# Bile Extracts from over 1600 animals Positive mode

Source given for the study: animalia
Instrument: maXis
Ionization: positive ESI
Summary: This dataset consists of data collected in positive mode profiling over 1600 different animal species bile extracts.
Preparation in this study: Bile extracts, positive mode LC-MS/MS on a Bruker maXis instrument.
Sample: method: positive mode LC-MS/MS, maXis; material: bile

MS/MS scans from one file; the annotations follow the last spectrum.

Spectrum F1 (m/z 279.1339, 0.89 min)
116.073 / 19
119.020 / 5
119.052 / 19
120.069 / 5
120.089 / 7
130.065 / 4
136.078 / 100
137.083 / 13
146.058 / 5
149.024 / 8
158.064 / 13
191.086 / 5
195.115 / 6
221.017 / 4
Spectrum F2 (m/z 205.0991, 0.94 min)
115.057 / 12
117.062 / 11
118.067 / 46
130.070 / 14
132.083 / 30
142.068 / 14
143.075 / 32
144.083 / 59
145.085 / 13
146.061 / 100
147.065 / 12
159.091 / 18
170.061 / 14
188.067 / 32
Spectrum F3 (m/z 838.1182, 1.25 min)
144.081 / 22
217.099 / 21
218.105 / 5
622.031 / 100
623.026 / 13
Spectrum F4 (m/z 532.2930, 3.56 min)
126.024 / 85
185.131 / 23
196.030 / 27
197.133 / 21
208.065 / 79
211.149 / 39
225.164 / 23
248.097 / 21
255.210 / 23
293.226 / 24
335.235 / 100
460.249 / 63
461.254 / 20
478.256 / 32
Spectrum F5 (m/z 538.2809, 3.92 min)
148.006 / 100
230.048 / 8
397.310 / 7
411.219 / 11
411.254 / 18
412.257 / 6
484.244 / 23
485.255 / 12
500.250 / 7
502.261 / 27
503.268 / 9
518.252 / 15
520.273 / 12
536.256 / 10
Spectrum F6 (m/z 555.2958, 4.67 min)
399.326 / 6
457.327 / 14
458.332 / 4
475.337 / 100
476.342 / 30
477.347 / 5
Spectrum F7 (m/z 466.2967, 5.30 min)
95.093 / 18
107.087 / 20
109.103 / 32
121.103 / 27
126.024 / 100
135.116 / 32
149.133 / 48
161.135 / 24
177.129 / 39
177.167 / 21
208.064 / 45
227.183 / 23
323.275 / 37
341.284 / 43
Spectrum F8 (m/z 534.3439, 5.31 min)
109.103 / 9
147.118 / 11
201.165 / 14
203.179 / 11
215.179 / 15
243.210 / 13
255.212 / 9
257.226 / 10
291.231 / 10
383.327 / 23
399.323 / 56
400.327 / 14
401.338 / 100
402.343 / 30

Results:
F1 (279.1339): Likely formula C14H18N2O4 ([M+H]+, ion C14H19N2O4+). Class: Carboxylic acids and derivatives.
Fragment ions: 130.065 = C9H8N+ | 136.078 = C8H10NO+ | 149.024 = C8H5O3+ | 195.115 = C10H15N2O2+
F2 (205.0991): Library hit: Tryptophan; C11H12N2O2; [M+H]+; NC(Cc1c[nH]c2ccccc12)C(=O)O. No standard was run, so an isomer is possible. Belongs to Organoheterocyclic compounds / Indoles and derivatives.
Fragment ions: 118.067 = C8H8N+ (piece *c1c[nH]c2ccccc12) | 132.083 = C9H10N+ (piece *Cc1c[nH]c2ccccc12) | 144.083 = C10H10N+ | 146.061 = C9H8NO+ | 159.091 = C10H11N2+ tryptophan immonium | 170.061 = C11H8NO+
F3 (838.1182): Not annotated.
F4 (532.2930): Likely formula C26H45NO8S ([M+H]+, ion C26H46NO8S+). Class: Steroids and steroid derivatives. Confidence 0.94.
Fragment ions: 126.024 = C2H8NO3S+ | 185.131 = C14H17+ | 196.030 = C5H10NO5S+ | 197.133 = C15H17+ | 208.065 = C7H14NO4S+ | 211.149 = C16H19+ | 225.164 = C17H21+ | 248.097 = C10H18NO4S+ | 255.210 = C19H27+ | 335.235 = C24H31O+ | 460.249 = C26H38NO4S+
F5 (538.2809): Likely formula C26H45NO7S ([M+Na]+, ion C26H45NNaO7S+). Class: Steroids and steroid derivatives. Confidence 0.97.
Fragment ions: 520.273 = C26H43NNaO6S+
Candidates for C26H45NO7S [M+Na]+, with the chance of each: CC(C(O)CC(=O)NCCS(=O)(=O)O)C1CCC2C3C(O)CC4CC(O)CCC4(C)C3CCC12C (in silico) (10%) | CC(CCC(=O)NCCS(=O)(=O)O)C1C(O)CC2C3C(O)CC4CC(O)CCC4(C)C3CCC21C (7%) | not listed (83%)
F6 (555.2958): The ion is C27H48NaO8S+. Class: Steroids and steroid derivatives. Confidence 1.00.
Fragment ions: 457.327 = C27H46NaO4+ | 475.337 = C27H48NaO5+
F7 (466.2967): The ion is C26H44NO4S+. Class: Steroids and steroid derivatives.
Fragment ions: 107.087 = C8H11+ | 109.103 = C8H13+ | 121.103 = C9H13+ | 126.024 = C2H8NO3S+ | 135.116 = C10H15+ | 149.133 = C11H17+ | 177.129 = C12H17O+ | 208.064 = C7H14NO4S+ | 341.284 = C24H37O+
F8 (534.3439): The ion is C27H52NO7S+. Class: Steroids and steroid derivatives. Confidence 1.00.
Fragment ions: 109.103 = C8H13+ | 147.118 = C11H15+ | 201.165 = C15H21+ | 203.179 = C15H23+ | 215.179 = C16H23+ | 243.210 = C18H27+ | 255.212 = C19H27+ | 257.226 = C19H29+ | 291.231 = C19H31O2+
